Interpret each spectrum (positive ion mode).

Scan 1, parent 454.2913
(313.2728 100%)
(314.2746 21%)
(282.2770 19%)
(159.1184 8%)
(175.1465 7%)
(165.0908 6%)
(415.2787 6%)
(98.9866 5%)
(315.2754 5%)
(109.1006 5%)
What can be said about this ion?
Lipid: LPE 16:0 (C21H44NO7P, [M+H]+). RT 8.6 min.
Assigned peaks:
109.1006: C8H13+
165.0908: C10H13O2+
313.2728: C19H37O3+

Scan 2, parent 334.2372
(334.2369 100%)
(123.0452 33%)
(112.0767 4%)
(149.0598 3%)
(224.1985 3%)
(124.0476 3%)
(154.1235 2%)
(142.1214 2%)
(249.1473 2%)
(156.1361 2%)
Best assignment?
Likely formula C20H31NO3 ([M+H]+, ion C20H32NO3+). Class: Piperidines. Confidence 0.91. RT 7.6 min.
Ranked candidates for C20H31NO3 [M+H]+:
O=C(CCCCCCCCc1ccc(O)c(O)c1)N1CCCCC1 (in silico): 0.23
none of these: 0.77
Assigned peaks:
112.0767: C6H10NO+
123.0452: C7H7O2+
149.0598: C9H9O2+
154.1235: C9H16NO+
249.1473: C15H21O3+ loss of C5H11N
334.2369: C20H32NO3+ (precursor)

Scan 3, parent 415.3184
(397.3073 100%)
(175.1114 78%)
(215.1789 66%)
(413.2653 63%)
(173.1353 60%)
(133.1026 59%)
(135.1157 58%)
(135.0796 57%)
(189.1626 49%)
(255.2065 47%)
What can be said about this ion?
Composition C27H43O3+; not identified further. Confidence 0.98. RT 8.5 min.
Assigned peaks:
135.0796: C9H11O+
135.1157: C10H15+
175.1114: C12H15O+
189.1626: C14H21+
215.1789: C16H23+
397.3073: C27H41O2+ loss of H2O

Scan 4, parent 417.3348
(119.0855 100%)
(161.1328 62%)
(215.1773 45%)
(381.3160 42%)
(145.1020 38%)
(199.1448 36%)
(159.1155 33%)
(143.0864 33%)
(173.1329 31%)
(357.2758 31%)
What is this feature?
Composition C27H45O3+; not identified further. Class: Steroids and steroid derivatives. Confidence 1.00. RT 7.8 min.
Ranked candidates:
Calcitriol, C=C1C(=CC=C2CCCC3(C)C2CCC3C(C)CCCC(C)(C)O)CC(O)CC1O as [M+H]+: 0.17
3alpha,12alpha,25-Trihydroxy-5beta-cholestan-7-one, CC(CCCC(C)(C)O)C1CCC2C3C(=O)CC4CC(O)CCC4(C)C3CC(O)C12C as [M+H-H2O]+: 0.08
7alpha,12alpha,24-trihydroxy-5beta-cholestan-3-one, CC(C)C(O)CCC(C)C1CCC2C3C(O)CC4CC(=O)CCC4(C)C3CC(O)C12C as [M+H-H2O]+: 0.07
CC(CCC(O)C(C)(C)O)C1CCC2C3C(O)CC4CC(=O)CCC4(C)C3CCC12C as [M+H-H2O]+: 0.06
none of these: 0.62
Assigned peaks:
119.0855: C9H11+
143.0864: C11H11+
145.1020: C11H13+
161.1328: C12H17+
173.1329: C13H17+
381.3160: C27H41O+ loss of 2 H2O

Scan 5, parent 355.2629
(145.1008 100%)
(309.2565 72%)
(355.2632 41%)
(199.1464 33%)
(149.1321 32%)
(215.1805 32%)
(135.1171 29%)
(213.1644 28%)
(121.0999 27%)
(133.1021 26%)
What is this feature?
Composition C24H35O2+; not identified further. Class: Steroids and steroid derivatives. Possibly formed in the source. Confidence 1.00. RT 7.4 min.
Assigned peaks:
133.1021: C10H13+
135.1171: C10H15+
145.1008: C11H13+
149.1321: C11H17+
213.1644: C16H21+
215.1805: C16H23+
309.2565: C23H33+ loss of CH2O2
355.2632: C24H35O2+ (precursor)

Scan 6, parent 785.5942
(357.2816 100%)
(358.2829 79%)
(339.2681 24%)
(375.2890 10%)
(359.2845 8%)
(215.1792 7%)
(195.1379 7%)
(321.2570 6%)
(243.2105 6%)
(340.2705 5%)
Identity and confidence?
Composition C48H81O8+; not identified further. Class: Steroids and steroid derivatives. Confidence 1.00. RT 7.9 min.
Assigned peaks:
195.1379: C12H19O2+
215.1792: C16H23+
243.2105: C18H27+
321.2570: C24H33+
339.2681: C24H35O+
357.2816: C24H37O2+
375.2890: C24H39O3+

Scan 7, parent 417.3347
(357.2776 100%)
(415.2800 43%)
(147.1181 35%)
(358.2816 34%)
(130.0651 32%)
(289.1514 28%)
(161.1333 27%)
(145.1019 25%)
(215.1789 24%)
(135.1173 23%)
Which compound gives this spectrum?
Composition C27H45O3+; not identified further. Class: Steroids and steroid derivatives. Confidence 1.00. RT 7.3 min.
Ranked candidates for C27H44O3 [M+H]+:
Calcitriol, C=C1C(=CC=C2CCCC3(C)C2CCC3C(C)CCCC(C)(C)O)CC(O)CC1O: 0.33
Secalciferol, C=C1CCC(O)CC1=CC=C1CCCC2(C)C1CCC2C(C)CCC(O)C(C)(C)O: 0.14
20S,23-dihydroxycholecalciferol, C=C1CCC(O)CC1=CC=C1CCCC2(C)C1CCC2C(C)(O)CC(O)CC(C)C: 0.10
Tacalcitol, C=C1C(=CC=C2CCCC3(C)C2CCC3C(C)CCC(O)C(C)C)CC(O)CC1O: 0.06
none of these: 0.37
Assigned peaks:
135.1173: C10H15+
145.1019: C11H13+
147.1181: C11H15+
161.1333: C12H17+
215.1789: C16H23+
357.2776: C24H37O2+ loss of C3H8O

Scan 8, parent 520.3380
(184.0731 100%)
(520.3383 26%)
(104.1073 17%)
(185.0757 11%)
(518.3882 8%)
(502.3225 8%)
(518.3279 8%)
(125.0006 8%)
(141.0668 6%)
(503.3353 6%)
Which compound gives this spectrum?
[M+H]+ of LPC 18:2, C26H50NO7P (rule-based lipid annotation). The chain is known only by its carbons and double bonds. RT 8.5 min.
Assigned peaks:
104.1073: C5H14NO+
125.0006: C2H6O4P+
141.0668: C4H14O3P+
184.0731: C5H15NO4P+
520.3383: C26H51NO7P+ (precursor)

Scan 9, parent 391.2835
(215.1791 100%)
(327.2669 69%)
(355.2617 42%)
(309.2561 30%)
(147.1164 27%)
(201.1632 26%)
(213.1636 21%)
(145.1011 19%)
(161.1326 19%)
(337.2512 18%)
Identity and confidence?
Neutral formula C24H38O4 ([M+H]+); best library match 12-Ketolithocholic acid, SMILES CC(CCC(=O)O)C1CCC2C3CCC4CC(O)CCC4(C)C3CC(=O)C12C. (Steroids and steroid derivatives). RT 7.0 min.
Assigned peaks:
145.1011: C11H13+
147.1164: C11H15+
161.1326: C12H17+
201.1632: C15H21+
213.1636: C16H21+
215.1791: C16H23+
309.2561: C23H33+ loss of CH6O4
327.2669: C23H35O+ loss of CH2O2 + H2O
337.2512: C24H33O+ loss of 3 H2O
355.2617: C24H35O2+ loss of 2 H2O

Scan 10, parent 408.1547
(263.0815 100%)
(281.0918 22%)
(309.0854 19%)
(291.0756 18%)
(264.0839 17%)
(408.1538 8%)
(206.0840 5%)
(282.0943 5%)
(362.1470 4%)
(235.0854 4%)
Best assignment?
Likely formula C22H21N3O5 ([M+H]+, ion C22H22N3O5+). Confidence 0.92. RT 6.7 min.
Ranked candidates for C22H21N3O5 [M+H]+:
CC(C)C(NC(=O)c1cc2c([nH]c3ccccc32)c(-c2ccc(CO)o2)n1)C(=O)O (in silico): 0.23
none of these: 0.77
Assigned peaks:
263.0815: C16H11N2O2+
281.0918: C16H13N2O3+
291.0756: C17H11N2O3+
309.0854: C17H13N2O4+ loss of C5H9NO
408.1538: C22H22N3O5+ (precursor)

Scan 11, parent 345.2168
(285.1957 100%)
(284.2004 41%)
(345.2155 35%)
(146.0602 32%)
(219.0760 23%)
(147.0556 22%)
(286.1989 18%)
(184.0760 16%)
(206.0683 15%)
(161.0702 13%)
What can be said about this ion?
Likely formula C20H28N2O3 ([M+H]+, ion C20H29N2O3+). Confidence 0.85. RT 7.0 min.
Assigned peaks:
146.0602: C9H8NO+
147.0556: C8H7N2O+
161.0702: C9H9N2O+
184.0760: C12H10NO+
206.0683: C10H10N2O3+•
219.0760: C11H11N2O3+
284.2004: C19H26NO+ loss of CH3NO2
285.1957: C18H25N2O+ loss of C2H4O2
345.2155: C20H29N2O3+ (precursor)

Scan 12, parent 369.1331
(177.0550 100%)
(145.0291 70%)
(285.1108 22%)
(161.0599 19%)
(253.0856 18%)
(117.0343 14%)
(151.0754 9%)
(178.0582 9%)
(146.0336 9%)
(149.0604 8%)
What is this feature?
curcumin, C21H20O6, [M+H]+, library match (level 2). SMILES COc1cc(C=CC(=O)CC(=O)C=Cc2ccc(O)c(OC)c2)ccc1O The spectrum does not separate it from COc1cc(C=CC(=O)C=C(O)C=Cc2ccc(O)c(OC)c2)ccc1O. RT 7.5 min.
Assigned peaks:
117.0343: C8H5O+
145.0291: C9H5O2+
149.0604: C9H9O2+
151.0754: C9H11O2+
161.0599: C10H9O2+
177.0550: C10H9O3+
253.0856: C16H13O3+
285.1108: C17H17O4+ loss of C4H4O2

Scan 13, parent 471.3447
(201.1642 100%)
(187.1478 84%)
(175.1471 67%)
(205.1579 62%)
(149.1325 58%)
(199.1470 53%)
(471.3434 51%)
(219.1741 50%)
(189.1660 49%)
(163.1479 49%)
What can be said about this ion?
Likely formula C30H46O4 ([M+H]+, ion C30H47O4+). Class: Prenol lipids. Confidence 0.92. RT 8.7 min.
Assigned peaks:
149.1325: C11H17+
163.1479: C12H19+
175.1471: C13H19+
187.1478: C14H19+
199.1470: C15H19+
201.1642: C15H21+
205.1579: C14H21O+
219.1741: C15H23O+
471.3434: C30H47O4+ (precursor)

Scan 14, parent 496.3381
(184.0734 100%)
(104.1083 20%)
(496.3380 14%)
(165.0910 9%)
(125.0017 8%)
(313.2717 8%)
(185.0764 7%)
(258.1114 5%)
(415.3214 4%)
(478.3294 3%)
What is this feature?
Lipid: LPC 16:0 (C24H50NO7P, [M+H]+). RT 8.7 min.
Assigned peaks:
165.0910: C10H13O2+
184.0734: C5H15NO4P+
313.2717: C19H37O3+
496.3380: C24H51NO7P+ (precursor)

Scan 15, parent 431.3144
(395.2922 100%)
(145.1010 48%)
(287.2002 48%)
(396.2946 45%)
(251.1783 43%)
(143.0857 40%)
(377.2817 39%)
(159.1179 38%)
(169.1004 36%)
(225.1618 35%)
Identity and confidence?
Composition C27H43O4+; not identified further. Class: Steroids and steroid derivatives. Confidence 1.00. RT 7.6 min.
Assigned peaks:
143.0857: C11H11+
145.1010: C11H13+
159.1179: C12H15+
169.1004: C13H13+
287.2002: C19H27O2+
377.2817: C27H37O+ loss of 3 H2O
395.2922: C27H39O2+ loss of 2 H2O

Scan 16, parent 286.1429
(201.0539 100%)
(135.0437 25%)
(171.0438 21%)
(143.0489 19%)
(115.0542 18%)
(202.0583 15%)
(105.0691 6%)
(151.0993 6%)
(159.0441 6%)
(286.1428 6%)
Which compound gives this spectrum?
Level 3: C17H19NO3 | [M+H]+ | Piperine or isomer | O=C(C=CC=Cc1ccc2c(c1)OCO2)N1CCCCC1. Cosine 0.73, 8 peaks. RT 7.7 min.
Assigned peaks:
115.0542: C9H7+
135.0437: C8H7O2+
143.0489: C10H7O+
159.0441: C10H7O2+
171.0438: C11H7O2+
201.0539: C12H9O3+ loss of C5H11N
286.1428: C17H20NO3+ (precursor)

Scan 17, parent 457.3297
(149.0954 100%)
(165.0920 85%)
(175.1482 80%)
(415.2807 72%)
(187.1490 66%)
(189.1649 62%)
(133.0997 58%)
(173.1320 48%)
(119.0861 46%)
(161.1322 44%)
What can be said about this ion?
Composition C29H45O4+; not identified further. Confidence 0.98. RT 8.3 min.
Assigned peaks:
119.0861: C9H11+
149.0954: C10H13O+
161.1322: C12H17+
165.0920: C10H13O2+
173.1320: C13H17+
175.1482: C13H19+
187.1490: C14H19+
189.1649: C14H21+

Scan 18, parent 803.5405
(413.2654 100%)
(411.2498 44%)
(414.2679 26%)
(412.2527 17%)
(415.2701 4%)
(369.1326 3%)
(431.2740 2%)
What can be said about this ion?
Composition C48H76NaO8+; not identified further. Class: Steroids and steroid derivatives. Confidence 1.00. RT 7.5 min.
Assigned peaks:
411.2498: C24H36NaO4+
413.2654: C24H38NaO4+

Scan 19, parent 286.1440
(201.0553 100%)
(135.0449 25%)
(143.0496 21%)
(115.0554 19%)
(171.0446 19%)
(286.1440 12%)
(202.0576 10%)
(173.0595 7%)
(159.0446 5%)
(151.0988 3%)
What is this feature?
Level 2: Piperine | C17H19NO3 | [M+H]+ | O=C(C=CC=Cc1ccc2c(c1)OCO2)N1CCCCC1. Belongs to Alkaloids and derivatives. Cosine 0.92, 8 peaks. RT 7.2 min.
Assigned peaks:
115.0554: C9H7+
135.0449: C8H7O2+
143.0496: C10H7O+
159.0446: C10H7O2+
171.0446: C11H7O2+
173.0595: C11H9O2+ (*C=CC=Cc1ccc2c(c1)OCO2)
201.0553: C12H9O3+ (*C(=O)C=CC=Cc1ccc2c(c1)OCO2)
286.1440: C17H20NO3+ (precursor)

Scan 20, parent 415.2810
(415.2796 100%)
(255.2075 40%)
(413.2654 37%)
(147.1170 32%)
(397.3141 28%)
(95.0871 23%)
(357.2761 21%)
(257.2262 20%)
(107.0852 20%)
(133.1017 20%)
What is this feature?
Likely formula C24H40O4 ([M+Na]+, ion C24H40NaO4+). Class: Steroids and steroid derivatives. Confidence 0.97. RT 8.2 min.
Ranked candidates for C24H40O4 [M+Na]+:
11beta,12beta-Dihydroxy-5beta-cholan-24-oic Acid, CC(CCC(=O)O)C1CCC2C3CCC4CCCCC4(C)C3C(O)C(O)C12C: 0.05
CC(CCC(=O)O)C1CCC2C3CCC4CC(O)CCC4(C)C3C(O)CC12C: 0.05
Avideoxycholic acid, CC(CCC(=O)O)C1C(O)CC2C3CCC4CC(O)CCC4(C)C3CCC21C: 0.04
CCCC(C(=O)O)C1CCC2C3C(O)CC4CC(O)CCC4(C)C3CCC12C: 0.03
none of these: 0.83
Assigned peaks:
107.0852: C8H11+
133.1017: C10H13+
147.1170: C11H15+
257.2262: C19H29+
357.2761: C22H38NaO2+ loss of C2H2O2
415.2796: C24H40NaO4+ (precursor)

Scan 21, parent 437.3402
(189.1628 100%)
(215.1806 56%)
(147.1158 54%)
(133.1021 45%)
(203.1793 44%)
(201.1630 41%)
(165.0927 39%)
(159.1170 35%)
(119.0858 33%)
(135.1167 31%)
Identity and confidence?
Composition C30H45O2+; not identified further. Confidence 1.00. RT 8.9 min.
Assigned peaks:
119.0858: C9H11+
133.1021: C10H13+
135.1167: C10H15+
147.1158: C11H15+
159.1170: C12H15+
189.1628: C14H21+
201.1630: C15H21+
203.1793: C15H23+
215.1806: C16H23+

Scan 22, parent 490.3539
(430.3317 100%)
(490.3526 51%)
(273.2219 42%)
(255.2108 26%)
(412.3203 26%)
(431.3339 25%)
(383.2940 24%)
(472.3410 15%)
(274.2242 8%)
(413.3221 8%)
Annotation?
Likely formula C29H47NO5 ([M+H]+, ion C29H48NO5+). Class: Steroids and steroid derivatives. Confidence 0.94. RT 6.6 min.
Ranked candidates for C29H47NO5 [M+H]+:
CC(=O)OC1CC(CO)CNC12OC1CC3C4CCC5CC(O)CCC5(C)C4CCC3(C)C1C2C (in silico): 0.15
CC(=O)OC1CCC2(C)C(CCC3C2CCC2(C)C3CC3OC4(NCC(CO)CC4O)C(C)C32)C1 (in silico): 0.03
none of these: 0.82
Assigned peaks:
255.2108: C19H27+
273.2219: C19H29O+
383.2940: C26H39O2+
412.3203: C27H42NO2+ loss of C2H6O3
430.3317: C27H44NO3+ loss of C2H4O2
472.3410: C29H46NO4+ loss of H2O
490.3526: C29H48NO5+ (precursor)

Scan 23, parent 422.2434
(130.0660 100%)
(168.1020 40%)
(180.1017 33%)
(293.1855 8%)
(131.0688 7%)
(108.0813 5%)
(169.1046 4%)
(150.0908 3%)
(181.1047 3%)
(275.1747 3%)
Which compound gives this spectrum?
Likely formula C25H31N3O3 ([M+H]+, ion C25H32N3O3+). Confidence 0.90. RT 6.8 min.
Assigned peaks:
108.0813: C7H10N+
130.0660: C9H8N+
168.1020: C9H14NO2+
180.1017: C10H14NO2+
293.1855: C16H25N2O3+

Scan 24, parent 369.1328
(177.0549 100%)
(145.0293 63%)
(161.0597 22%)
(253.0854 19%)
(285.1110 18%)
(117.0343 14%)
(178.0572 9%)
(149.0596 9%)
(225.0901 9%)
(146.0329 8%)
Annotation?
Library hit: curcumin; C21H20O6; [M+H]+; COc1cc(C=CC(=O)CC(=O)C=Cc2ccc(O)c(OC)c2)ccc1O. The isomer COc1cc(C=CC(=O)C=C(O)C=Cc2ccc(O)c(OC)c2)ccc1O fits about as well. Class: Phenylpropanoids and polyketides > Diarylheptanoids. RT 7.5 min.
Assigned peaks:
117.0343: C8H5O+
145.0293: C9H5O2+
149.0596: C9H9O2+
161.0597: C10H9O2+
177.0549: C10H9O3+
225.0901: C15H13O2+
253.0854: C16H13O3+
285.1110: C17H17O4+ loss of C4H4O2

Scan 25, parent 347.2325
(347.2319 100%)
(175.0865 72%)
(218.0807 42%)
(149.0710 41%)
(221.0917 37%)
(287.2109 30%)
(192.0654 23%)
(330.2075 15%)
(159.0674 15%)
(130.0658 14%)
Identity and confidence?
Likely formula C20H30N2O3 ([M+H]+, ion C20H31N2O3+). Confidence 0.90. RT 6.9 min.
Assigned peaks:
130.0658: C9H8N+
149.0710: C8H9N2O+
159.0674: C10H9NO+•
175.0865: C10H11N2O+
192.0654: C10H10NO3+
218.0807: C12H12NO3+
221.0917: C11H13N2O3+
287.2109: C18H27N2O+ loss of C2H4O2
330.2075: C20H28NO3+ loss of NH3
347.2319: C20H31N2O3+ (precursor)

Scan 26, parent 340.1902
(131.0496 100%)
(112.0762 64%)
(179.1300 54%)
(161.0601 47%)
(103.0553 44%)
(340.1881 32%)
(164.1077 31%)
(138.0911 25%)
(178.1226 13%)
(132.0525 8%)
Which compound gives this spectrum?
Composition C21H26NO3+; not identified further. Class: Benzodioxoles. Confidence 1.00. RT 8.7 min.
Assigned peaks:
103.0553: C8H7+
112.0762: C6H10NO+
131.0496: C9H7O+
138.0911: C8H12NO+
161.0601: C10H9O2+
164.1077: C10H14NO+
178.1226: C11H16NO+
179.1300: C11H17NO+•
340.1881: C21H26NO3+ (precursor)

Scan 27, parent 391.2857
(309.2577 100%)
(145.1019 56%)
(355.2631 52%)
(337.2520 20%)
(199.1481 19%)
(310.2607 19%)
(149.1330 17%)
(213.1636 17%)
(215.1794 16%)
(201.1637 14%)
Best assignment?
[M+H]+ of 12-Ketolithocholic acid (C24H38O4); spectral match. CC(CCC(=O)O)C1CCC2C3CCC4CC(O)CCC4(C)C3CC(=O)C12C. Compound class: Lipids and lipid-like molecules > Steroids and steroid derivatives. RT 7.4 min.
Assigned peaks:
145.1019: C11H13+
149.1330: C11H17+
199.1481: C15H19+
201.1637: C15H21+
213.1636: C16H21+
215.1794: C16H23+
309.2577: C23H33+ loss of CH6O4
337.2520: C24H33O+ loss of 3 H2O
355.2631: C24H35O2+ loss of 2 H2O

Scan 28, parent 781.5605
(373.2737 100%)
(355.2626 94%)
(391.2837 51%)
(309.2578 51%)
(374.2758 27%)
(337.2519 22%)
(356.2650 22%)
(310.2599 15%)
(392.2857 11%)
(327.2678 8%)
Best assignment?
Composition C48H77O8+; not identified further. Class: Steroids and steroid derivatives. Confidence 1.00. RT 7.5 min.
Assigned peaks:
309.2578: C23H33+
327.2678: C23H35O+
337.2519: C24H33O+
355.2626: C24H35O2+
373.2737: C24H37O3+
391.2837: C24H39O4+

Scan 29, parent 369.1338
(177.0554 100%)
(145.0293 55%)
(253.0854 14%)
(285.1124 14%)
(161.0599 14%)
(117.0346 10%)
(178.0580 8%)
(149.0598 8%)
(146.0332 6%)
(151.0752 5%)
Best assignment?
[M+H]+ of curcumin (C21H20O6); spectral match. COc1cc(C=CC(=O)CC(=O)C=Cc2ccc(O)c(OC)c2)ccc1O The spectrum does not separate it from COc1cc(C=CC(=O)C=C(O)C=Cc2ccc(O)c(OC)c2)ccc1O. Belongs to Diarylheptanoids. RT 7.4 min.
Assigned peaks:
117.0346: C8H5O+
145.0293: C9H5O2+
149.0598: C9H9O2+
151.0752: C9H11O2+
161.0599: C10H9O2+
177.0554: C10H9O3+
253.0854: C16H13O3+
285.1124: C17H17O4+ loss of C4H4O2

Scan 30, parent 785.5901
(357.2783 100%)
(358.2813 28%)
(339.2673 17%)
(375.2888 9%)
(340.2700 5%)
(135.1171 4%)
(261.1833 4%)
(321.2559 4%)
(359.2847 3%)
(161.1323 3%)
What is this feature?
Composition C48H81O8+; not identified further. Confidence 1.00. RT 7.3 min.
Ranked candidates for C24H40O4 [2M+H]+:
ChenoDeoxyCholic acid, CC(CCC(=O)O)C1CCC2C3C(O)CC4CC(O)CCC4(C)C3CCC12C: 0.30
Hyodeoxycholic acid, CC(CCC(=O)O)C1CCC2C3CC(O)C4CC(O)CCC4(C)C3CCC12C: 0.06
none of these: 0.64
Assigned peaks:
135.1171: C10H15+
339.2673: C24H35O+
357.2783: C24H37O2+
375.2888: C24H39O3+

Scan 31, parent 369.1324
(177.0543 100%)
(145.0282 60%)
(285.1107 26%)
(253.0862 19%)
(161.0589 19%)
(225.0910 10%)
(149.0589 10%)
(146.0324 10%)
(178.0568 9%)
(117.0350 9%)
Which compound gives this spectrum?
[M+H]+ of curcumin (C21H20O6); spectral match. COc1cc(C=CC(=O)CC(=O)C=Cc2ccc(O)c(OC)c2)ccc1O Alternative with the same formula: COc1cc(C=CC(=O)C=C(O)C=Cc2ccc(O)c(OC)c2)ccc1O. Class: Phenylpropanoids and polyketides > Diarylheptanoids. RT 8.0 min.
Assigned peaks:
145.0282: C9H5O2+
149.0589: C9H9O2+
161.0589: C10H9O2+
177.0543: C10H9O3+
225.0910: C15H13O2+
253.0862: C16H13O3+
285.1107: C17H17O4+ loss of C4H4O2

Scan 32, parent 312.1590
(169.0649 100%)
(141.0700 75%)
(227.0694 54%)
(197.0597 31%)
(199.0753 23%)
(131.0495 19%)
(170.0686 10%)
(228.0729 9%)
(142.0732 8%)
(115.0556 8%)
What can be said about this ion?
Composition C19H22NO3+; not identified further. Class: Benzodioxoles. Confidence 1.00. RT 8.0 min.
Assigned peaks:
131.0495: C9H7O+
141.0700: C11H9+
169.0649: C12H9O+
197.0597: C13H9O2+
199.0753: C13H11O2+
227.0694: C14H11O3+ loss of C5H11N

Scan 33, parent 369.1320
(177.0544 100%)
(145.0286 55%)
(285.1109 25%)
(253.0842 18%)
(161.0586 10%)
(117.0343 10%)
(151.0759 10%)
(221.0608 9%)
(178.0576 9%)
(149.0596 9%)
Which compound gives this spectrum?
Formula C21H20O6, ion [M+H]+. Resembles curcumin (COc1cc(C=CC(=O)CC(=O)C=Cc2ccc(O)c(OC)c2)ccc1O) but not peak for peak; possibly an isomer. The isomer COc1cc(C=CC(=O)C=C(O)C=Cc2ccc(O)c(OC)c2)ccc1O fits about as well. RT 8.0 min.
Assigned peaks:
117.0343: C8H5O+
145.0286: C9H5O2+
149.0596: C9H9O2+
151.0759: C9H11O2+
161.0586: C10H9O2+
177.0544: C10H9O3+
221.0608: C15H9O2+
253.0842: C16H13O3+
285.1109: C17H17O4+ loss of C4H4O2

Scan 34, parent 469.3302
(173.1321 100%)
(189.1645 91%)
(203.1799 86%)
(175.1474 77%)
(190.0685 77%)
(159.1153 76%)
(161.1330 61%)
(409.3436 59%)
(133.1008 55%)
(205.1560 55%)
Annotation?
Composition C30H45O4+; not identified further. Confidence 0.99. RT 8.8 min.
Assigned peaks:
133.1008: C10H13+
161.1330: C12H17+
173.1321: C13H17+
175.1474: C13H19+
189.1645: C14H21+
203.1799: C15H23+

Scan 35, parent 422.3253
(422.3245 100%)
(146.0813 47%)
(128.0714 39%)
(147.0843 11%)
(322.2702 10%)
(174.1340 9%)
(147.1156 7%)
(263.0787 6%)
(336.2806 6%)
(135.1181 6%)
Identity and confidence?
Composition C25H44NO4+; not identified further. Confidence 0.91. RT 7.8 min.
Assigned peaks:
128.0714: C6H10NO2+
135.1181: C10H15+
146.0813: C6H12NO3+
422.3245: C25H44NO4+ (precursor)

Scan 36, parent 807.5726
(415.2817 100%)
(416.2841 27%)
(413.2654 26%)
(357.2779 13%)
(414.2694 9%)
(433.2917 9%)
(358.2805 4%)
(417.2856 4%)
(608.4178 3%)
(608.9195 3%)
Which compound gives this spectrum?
Composition C48H80NaO8+; not identified further. Class: Steroids and steroid derivatives. Confidence 1.00. RT 7.9 min.
Assigned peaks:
413.2654: C24H38NaO4+

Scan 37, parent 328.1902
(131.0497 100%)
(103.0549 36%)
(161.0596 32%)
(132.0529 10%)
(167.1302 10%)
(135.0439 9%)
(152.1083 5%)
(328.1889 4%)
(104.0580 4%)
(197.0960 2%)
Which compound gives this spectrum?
Composition C20H26NO3+; not identified further. Class: Benzodioxoles. Confidence 1.00. RT 8.5 min.
Assigned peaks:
103.0549: C8H7+
131.0497: C9H7O+
135.0439: C8H7O2+
152.1083: C9H14NO+
161.0596: C10H9O2+
328.1889: C20H26NO3+ (precursor)

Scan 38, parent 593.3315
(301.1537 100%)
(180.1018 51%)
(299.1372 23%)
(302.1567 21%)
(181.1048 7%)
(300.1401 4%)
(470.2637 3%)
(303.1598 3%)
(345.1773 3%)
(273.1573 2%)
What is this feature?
Likely formula C33H44N4O6 ([M+H]+, ion C33H45N4O6+). Confidence 0.98. RT 8.5 min.
Ranked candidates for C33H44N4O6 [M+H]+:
Urobilinogen, CCC1=C(C)C(Cc2[nH]c(Cc3[nH]c(CC4NC(=O)C(C)=C4CC)c(C)c3CCC(=O)O)c(CCC(=O)O)c2C)NC1=O: 0.45
none of these: 0.55
Assigned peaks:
180.1018: C10H14NO2+
301.1537: C17H21N2O3+

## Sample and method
Organism: Homo sapiens
Acquired on: maXis
This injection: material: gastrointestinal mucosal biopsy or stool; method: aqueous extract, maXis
Dataset: Human dataset
